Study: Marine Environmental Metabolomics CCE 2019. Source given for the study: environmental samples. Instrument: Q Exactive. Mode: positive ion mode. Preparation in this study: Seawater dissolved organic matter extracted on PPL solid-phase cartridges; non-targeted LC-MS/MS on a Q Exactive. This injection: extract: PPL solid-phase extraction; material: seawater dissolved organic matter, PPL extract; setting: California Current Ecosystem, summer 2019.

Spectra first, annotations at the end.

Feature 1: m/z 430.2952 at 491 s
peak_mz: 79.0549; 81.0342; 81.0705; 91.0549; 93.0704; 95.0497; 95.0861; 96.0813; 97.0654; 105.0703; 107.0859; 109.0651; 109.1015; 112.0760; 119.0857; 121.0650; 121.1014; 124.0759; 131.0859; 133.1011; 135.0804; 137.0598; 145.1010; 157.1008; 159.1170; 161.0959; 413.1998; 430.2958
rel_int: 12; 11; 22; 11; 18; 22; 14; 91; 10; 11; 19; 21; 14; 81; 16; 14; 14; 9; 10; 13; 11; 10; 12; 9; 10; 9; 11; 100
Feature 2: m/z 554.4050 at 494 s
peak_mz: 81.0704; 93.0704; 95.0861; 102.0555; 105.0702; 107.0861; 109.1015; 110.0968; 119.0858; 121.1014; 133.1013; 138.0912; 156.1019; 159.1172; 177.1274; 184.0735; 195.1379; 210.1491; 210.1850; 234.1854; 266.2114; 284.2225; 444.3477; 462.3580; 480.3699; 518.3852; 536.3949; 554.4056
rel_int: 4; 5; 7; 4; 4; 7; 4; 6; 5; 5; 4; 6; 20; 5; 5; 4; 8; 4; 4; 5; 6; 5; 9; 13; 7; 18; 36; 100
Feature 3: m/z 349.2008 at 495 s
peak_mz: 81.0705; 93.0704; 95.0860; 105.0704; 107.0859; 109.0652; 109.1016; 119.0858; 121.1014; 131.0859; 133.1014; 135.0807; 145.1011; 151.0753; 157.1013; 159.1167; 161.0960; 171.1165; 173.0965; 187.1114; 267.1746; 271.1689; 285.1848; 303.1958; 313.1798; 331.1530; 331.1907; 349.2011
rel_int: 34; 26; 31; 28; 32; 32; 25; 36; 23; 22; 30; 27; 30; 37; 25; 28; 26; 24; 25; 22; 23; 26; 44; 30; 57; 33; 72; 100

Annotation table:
1 (430.2952): The ion is C26H40NO4+.
Peaks: m/z 79.0549 C6H7+; m/z 81.0342 C5H5O+; m/z 81.0705 C6H9+; m/z 91.0549 C7H7+; m/z 93.0704 C7H9+; m/z 95.0497 C6H7O+; m/z 95.0861 C7H11+; m/z 96.0813 C6H10N+; m/z 97.0654 C6H9O+; m/z 105.0703 C8H9+; m/z 107.0859 C8H11+; m/z 109.0651 C7H9O+; m/z 109.1015 C8H13+; m/z 112.0760 C6H10NO+; m/z 119.0857 C9H11+; m/z 121.0650 C8H9O+; m/z 121.1014 C9H13+; m/z 124.0759 C7H10NO+; m/z 131.0859 C10H11+; m/z 135.0804 C9H11O+; m/z 137.0598 C8H9O2+; m/z 157.1008 C12H13+; m/z 161.0959 C11H13O+; m/z 430.2958 C26H40NO4+ (precursor)
2 (554.4050): Tentative composition C31H56NO7+.
Peaks: m/z 81.0704 C6H9+; m/z 93.0704 C7H9+; m/z 95.0861 C7H11+; m/z 102.0555 C4H8NO2+; m/z 105.0702 C8H9+; m/z 107.0861 C8H11+; m/z 109.1015 C8H13+; m/z 110.0968 C7H12N+; m/z 119.0858 C9H11+; m/z 121.1014 C9H13+; m/z 138.0912 C8H12NO+; m/z 156.1019 C8H14NO2+; m/z 177.1274 C12H17O+; m/z 184.0735 C9H12O4+•; m/z 195.1379 C12H19O2+; m/z 210.1491 C12H20NO2+; m/z 210.1850 C13H24NO+; m/z 234.1854 C15H24NO+; m/z 266.2114 C16H28NO2+; m/z 284.2225 C16H30NO3+; m/z 444.3477 C28H46NO3+ (loss of C3H10O4); m/z 462.3580 C28H48NO4+ (loss of C3H8O3); m/z 480.3699 C28H50NO5+ (loss of C3H6O2); m/z 518.3852 C31H52NO5+ (loss of 2 H2O); m/z 536.3949 C31H54NO6+ (loss of H2O); m/z 554.4056 C31H56NO7+ (precursor)
3 (349.2008): The ion is C20H29O5+.
Peaks: m/z 81.0705 C6H9+; m/z 93.0704 C7H9+; m/z 95.0860 C7H11+; m/z 105.0704 C8H9+; m/z 107.0859 C8H11+; m/z 109.0652 C7H9O+; m/z 109.1016 C8H13+; m/z 119.0858 C9H11+; m/z 121.1014 C9H13+; m/z 131.0859 C10H11+; m/z 135.0807 C9H11O+; m/z 151.0753 C9H11O2+ (loss of C11H18O3); m/z 157.1013 C12H13+ (loss of C8H16O5); m/z 161.0960 C11H13O+ (loss of C9H16O4); m/z 171.1165 C13H15+ (loss of C7H14O5); m/z 173.0965 C12H13O+ (loss of C8H16O4); m/z 187.1114 C13H15O+ (loss of C7H14O4); m/z 267.1746 C19H23O+ (loss of CH6O4); m/z 285.1848 C19H25O2+ (loss of CH2O2 + H2O); m/z 303.1958 C19H27O3+ (loss of CH2O2); m/z 313.1798 C20H25O3+ (loss of 2 H2O); m/z 331.1907 C20H27O4+ (loss of H2O); m/z 349.2011 C20H29O5+ (precursor)
